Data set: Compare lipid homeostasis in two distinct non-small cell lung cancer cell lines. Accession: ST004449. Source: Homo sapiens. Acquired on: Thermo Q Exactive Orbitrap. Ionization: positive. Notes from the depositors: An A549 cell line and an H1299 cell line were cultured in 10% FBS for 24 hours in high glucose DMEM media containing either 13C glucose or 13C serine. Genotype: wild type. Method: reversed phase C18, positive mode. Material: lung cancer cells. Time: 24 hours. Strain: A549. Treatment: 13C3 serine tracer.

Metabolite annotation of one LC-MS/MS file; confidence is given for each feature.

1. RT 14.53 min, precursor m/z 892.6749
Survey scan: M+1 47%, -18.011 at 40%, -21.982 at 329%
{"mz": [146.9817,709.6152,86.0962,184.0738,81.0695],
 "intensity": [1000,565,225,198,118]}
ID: [M+Na]+ of PC 42:2, C50H96NO8P. This ion alone may not settle the call.

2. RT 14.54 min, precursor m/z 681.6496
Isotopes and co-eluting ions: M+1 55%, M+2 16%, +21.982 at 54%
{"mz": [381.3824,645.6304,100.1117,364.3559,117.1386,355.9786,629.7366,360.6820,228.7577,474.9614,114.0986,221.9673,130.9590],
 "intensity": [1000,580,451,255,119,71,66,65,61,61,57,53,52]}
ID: Likely formula C42H84N2O4 ([M+H]+, ion C42H85N2O4+). Class: Fatty Acyls.
Structure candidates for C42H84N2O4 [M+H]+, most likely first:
- CCCCCCC(O)CCCCCCCCCCC(=O)NCCCCCCNC(=O)CCCCCCCCCCC(O)CCCCCC (0.30)
- other (0.70)

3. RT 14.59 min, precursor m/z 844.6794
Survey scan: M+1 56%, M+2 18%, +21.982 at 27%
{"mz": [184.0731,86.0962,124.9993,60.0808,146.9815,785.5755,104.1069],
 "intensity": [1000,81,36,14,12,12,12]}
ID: phosphatidylcholine; PC 40:1; C48H94NO8P; [M+H]+.

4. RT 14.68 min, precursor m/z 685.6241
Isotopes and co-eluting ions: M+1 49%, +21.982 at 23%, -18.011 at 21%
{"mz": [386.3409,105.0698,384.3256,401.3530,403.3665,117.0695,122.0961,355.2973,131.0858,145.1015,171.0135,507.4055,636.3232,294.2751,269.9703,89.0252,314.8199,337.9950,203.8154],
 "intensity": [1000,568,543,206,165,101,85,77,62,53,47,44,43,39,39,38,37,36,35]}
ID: Tentative composition C44H81N2O3+.
Structure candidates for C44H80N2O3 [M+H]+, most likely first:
- CCCCCCCCCCCCCCCCCC(=O)NCc1cccc(CNC(=O)CCCCCCCCCCC(O)CCCCCC)c1 (0.15)
- CCCCCCCCCCCCCCCCCC(=O)NCc1ccc(CNC(=O)CCCCCCCCCCC(O)CCCCCC)cc1 (in silico) (0.04)
- other (0.81)

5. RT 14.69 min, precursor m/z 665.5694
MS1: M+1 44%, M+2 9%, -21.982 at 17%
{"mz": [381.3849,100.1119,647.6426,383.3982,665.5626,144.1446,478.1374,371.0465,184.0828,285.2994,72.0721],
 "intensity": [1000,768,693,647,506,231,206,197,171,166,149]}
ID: Not annotated.

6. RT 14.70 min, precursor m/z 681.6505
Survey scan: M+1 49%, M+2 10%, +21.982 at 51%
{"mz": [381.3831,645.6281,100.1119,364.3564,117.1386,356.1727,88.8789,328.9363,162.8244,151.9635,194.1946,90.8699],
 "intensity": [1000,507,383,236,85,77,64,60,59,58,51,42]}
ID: Likely formula C42H84N2O4 ([M+H]+, ion C42H85N2O4+). Class: Fatty Acyls.
Structure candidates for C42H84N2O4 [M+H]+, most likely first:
- CCCCCCC(O)CCCCCCCCCCC(=O)NCCCCCCNC(=O)CCCCCCCCCCC(O)CCCCCC (0.30)
- other (0.70)

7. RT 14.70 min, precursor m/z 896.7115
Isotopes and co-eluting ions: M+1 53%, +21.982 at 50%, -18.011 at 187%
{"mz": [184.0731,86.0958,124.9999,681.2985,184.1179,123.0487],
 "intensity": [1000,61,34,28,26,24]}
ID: Level 3: PC 44:3 | C52H98NO8P | [M+H]+.

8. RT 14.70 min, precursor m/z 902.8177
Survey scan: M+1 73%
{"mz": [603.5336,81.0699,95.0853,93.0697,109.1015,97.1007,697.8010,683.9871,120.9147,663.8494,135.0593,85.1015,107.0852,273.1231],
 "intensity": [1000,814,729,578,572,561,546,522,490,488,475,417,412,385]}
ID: Lipid: TG 54:3 (C57H104O6, [M+NH4]+). Sum composition; the individual chains are not resolved.

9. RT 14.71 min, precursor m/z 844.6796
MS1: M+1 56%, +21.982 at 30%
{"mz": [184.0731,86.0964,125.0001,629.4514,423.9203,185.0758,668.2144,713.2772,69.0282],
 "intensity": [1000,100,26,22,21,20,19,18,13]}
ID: Lipid: PC 40:1 (C48H94NO8P, [M+H]+).

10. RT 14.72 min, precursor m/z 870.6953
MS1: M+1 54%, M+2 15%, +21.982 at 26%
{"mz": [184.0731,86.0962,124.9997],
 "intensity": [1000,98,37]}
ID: Likely formula C50H96NO8P ([M+H]+, ion C50H97NO8P+). Class: Glycerophospholipids.

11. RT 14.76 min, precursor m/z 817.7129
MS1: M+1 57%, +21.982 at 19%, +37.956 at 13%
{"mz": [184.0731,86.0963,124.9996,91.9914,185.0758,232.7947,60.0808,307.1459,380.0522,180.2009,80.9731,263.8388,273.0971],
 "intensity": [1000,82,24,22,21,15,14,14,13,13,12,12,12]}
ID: Level 3: SM 42:0;O2 | C47H97N2O6P | [M+H]+.

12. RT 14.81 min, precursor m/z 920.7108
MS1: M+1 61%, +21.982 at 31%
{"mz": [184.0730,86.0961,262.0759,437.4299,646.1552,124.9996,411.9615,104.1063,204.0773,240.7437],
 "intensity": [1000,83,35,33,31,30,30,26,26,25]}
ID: Level 3: PC 46:5 | C54H98NO8P | [M+H]+. Sum composition; the individual chains are not resolved.

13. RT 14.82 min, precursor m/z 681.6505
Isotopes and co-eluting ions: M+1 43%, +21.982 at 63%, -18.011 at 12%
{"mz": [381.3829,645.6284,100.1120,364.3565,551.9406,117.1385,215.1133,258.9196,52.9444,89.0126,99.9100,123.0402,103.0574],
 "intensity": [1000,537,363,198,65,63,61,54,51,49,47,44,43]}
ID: Likely formula C42H84N2O4 ([M+H]+, ion C42H85N2O4+). Class: Fatty Acyls.
Structure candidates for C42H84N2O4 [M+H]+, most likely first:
- CCCCCCC(O)CCCCCCCCCCC(=O)NCCCCCCNC(=O)CCCCCCCCCCC(O)CCCCCC (0.30)
- other (0.70)

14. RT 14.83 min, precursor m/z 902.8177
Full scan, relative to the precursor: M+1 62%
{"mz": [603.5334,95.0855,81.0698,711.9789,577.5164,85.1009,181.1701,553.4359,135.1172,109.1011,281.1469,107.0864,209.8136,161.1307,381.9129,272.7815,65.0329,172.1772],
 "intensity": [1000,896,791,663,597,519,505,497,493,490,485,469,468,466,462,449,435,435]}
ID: Level 3: TG 54:3 | C57H104O6 | [M+NH4]+.

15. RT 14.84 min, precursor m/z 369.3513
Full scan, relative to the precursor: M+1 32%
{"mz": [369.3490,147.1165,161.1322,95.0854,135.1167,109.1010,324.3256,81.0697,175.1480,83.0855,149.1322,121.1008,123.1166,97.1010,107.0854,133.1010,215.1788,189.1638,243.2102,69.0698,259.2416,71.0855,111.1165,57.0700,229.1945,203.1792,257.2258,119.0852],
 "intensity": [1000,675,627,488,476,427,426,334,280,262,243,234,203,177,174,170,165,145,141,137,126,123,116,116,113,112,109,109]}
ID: The ion is C27H45+.

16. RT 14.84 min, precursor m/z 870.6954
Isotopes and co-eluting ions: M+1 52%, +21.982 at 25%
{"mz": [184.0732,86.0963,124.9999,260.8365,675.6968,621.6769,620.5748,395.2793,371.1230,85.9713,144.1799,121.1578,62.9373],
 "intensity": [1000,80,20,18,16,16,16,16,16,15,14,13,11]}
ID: Lipid: PC 42:2 (C50H96NO8P, [M+H]+).

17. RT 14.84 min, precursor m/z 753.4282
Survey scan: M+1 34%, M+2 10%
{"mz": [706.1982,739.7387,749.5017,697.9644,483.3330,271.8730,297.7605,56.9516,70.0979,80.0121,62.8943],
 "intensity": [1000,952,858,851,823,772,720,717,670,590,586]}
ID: No confident match or formula.

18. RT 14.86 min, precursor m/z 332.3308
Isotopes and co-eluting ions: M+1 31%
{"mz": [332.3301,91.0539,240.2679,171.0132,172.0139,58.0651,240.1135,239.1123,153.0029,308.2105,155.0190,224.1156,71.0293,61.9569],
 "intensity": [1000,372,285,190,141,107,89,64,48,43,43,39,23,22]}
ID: Benzyl-dimethyl-tetradecylammonium, CCCCCCCCCCCCCC[N+](C)(C)Cc1ccccc1 or a close isomer (C23H42N, [M]+). Class: Benzene and substituted derivatives.
Structure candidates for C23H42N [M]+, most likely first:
- Benzyl-dimethyl-tetradecylammonium, CCCCCCCCCCCCCC[N+](C)(C)Cc1ccccc1 (0.48)
- other (0.52)

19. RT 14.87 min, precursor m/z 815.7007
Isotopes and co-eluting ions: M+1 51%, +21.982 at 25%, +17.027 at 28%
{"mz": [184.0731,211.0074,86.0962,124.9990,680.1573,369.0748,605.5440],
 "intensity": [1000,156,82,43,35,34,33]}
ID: SM 42:1;O2, C47H95N2O6P, [M+H]+; sphingomyelin by its class-specific fragments.

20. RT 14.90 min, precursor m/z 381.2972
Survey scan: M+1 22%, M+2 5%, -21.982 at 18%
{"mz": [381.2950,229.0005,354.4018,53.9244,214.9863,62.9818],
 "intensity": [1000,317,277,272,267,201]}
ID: No annotation.
